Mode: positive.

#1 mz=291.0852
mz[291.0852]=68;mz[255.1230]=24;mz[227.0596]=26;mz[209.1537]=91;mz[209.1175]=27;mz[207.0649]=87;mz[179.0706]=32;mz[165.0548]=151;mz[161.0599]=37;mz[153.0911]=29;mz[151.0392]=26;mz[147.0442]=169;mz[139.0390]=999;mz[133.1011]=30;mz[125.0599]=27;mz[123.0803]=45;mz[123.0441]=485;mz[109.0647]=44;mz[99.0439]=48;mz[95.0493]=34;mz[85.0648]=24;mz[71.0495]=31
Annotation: [M+H]+ of C15H14O6. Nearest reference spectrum epicatechin, Oc1cc(O)c2c(c1)OC(c1ccc(O)c(O)c1)C(O)C2; the fit is partial, so an isomer is as likely. The spectrum does not separate it from 3`,4,4`,5,7-Pentahydroxyflavan (Oc1cc(O)c2c(c1)OC(c1ccc(O)c(O)c1)CC2O). Class: Phenylpropanoids and polyketides / Flavonoids. Observed at 2.1 min.
Assigned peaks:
- 291.0852: C15H15O6+ (precursor)
- 207.0649: C11H11O4+ loss of C4H4O2
- 179.0706: C10H11O3+ loss of C5H4O3
- 165.0548: C9H9O3+ loss of C6H6O3
- 161.0599: C10H9O2+ loss of C5H6O4
- 151.0392: C8H7O3+ loss of C7H8O3
- 147.0442: C9H7O2+ loss of C6H8O4
- 139.0390: C7H7O3+ loss of C8H8O3
- 123.0441: C7H7O2+ loss of C8H8O4
- 95.0493: C6H7O+ loss of C9H8O5

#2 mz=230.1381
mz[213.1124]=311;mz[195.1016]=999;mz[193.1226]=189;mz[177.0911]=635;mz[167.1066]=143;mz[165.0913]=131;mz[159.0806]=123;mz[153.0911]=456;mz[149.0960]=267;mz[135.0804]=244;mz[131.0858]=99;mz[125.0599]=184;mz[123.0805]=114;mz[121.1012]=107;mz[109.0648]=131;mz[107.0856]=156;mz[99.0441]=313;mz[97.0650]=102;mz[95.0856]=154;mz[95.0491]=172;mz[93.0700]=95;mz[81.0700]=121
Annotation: Ion formula C11H20NO4+; adduct and structure open. Confidence 0.99. Observed at 2.1 min.
Assigned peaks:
- 213.1124: C11H17O4+ loss of NH3
- 195.1016: C11H15O3+ loss of H2O + NH3
- 177.0911: C11H13O2+ loss of 2 H2O + NH3
- 167.1066: C10H15O2+ loss of CH5NO2
- 165.0913: C10H13O2+ loss of CH7NO2
- 159.0806: C11H11O+ loss of H9NO3
- 153.0911: C9H13O2+ loss of C2H7NO2
- 149.0960: C10H13O+ loss of CH7NO3
- 135.0804: C9H11O+ loss of C2H9NO3
- 131.0858: C10H11+ loss of CH9NO4
- 125.0599: C7H9O2+ loss of C4H11NO2
- 109.0648: C7H9O+ loss of C4H11NO3
- 107.0856: C8H11+ loss of C3H9NO4
- 99.0441: C5H7O2+ loss of C6H13NO2
- 97.0650: C6H9O+ loss of C5H11NO3
- 95.0856: C7H11+ loss of C4H9NO4
- 95.0491: C6H7O+ loss of C5H13NO3
- 93.0700: C7H9+ loss of C4H11NO4
- 81.0700: C6H9+ loss of C5H11NO4

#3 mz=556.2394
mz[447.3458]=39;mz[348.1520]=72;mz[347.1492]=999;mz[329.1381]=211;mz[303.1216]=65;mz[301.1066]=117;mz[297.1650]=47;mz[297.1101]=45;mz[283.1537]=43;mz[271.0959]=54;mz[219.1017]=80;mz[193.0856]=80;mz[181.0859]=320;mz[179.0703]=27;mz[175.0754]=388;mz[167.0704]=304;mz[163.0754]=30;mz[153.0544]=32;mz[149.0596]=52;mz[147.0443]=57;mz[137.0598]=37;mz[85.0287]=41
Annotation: C26H38NO12+; most likely C26H34O12 as [M+NH4]+. No structure assigned. Class: 2-arylbenzofuran flavonoids. Confidence 0.97. Observed at 2.1 min.
Assigned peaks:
- 347.1492: C19H23O6+
- 329.1381: C19H21O5+
- 303.1216: C17H19O5+
- 301.1066: C17H17O5+
- 297.1650: C23H21+
- 283.1537: C15H23O5+
- 271.0959: C16H15O4+
- 219.1017: C13H15O3+
- 193.0856: C11H13O3+
- 181.0859: C10H13O3+
- 175.0754: C11H11O2+
- 167.0704: C9H11O3+
- 149.0596: C9H9O2+
- 147.0443: C9H7O2+
- 85.0287: C4H5O2+

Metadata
Species: Homo sapiens
Mass spectrometer: Q Exactive
This injection: material: arm skin; extract: ethanol-water (9:1); method: C18 positive ESI, Q Exactive; clinical group: healthy
Project: Amerindians UrbanizationGradient
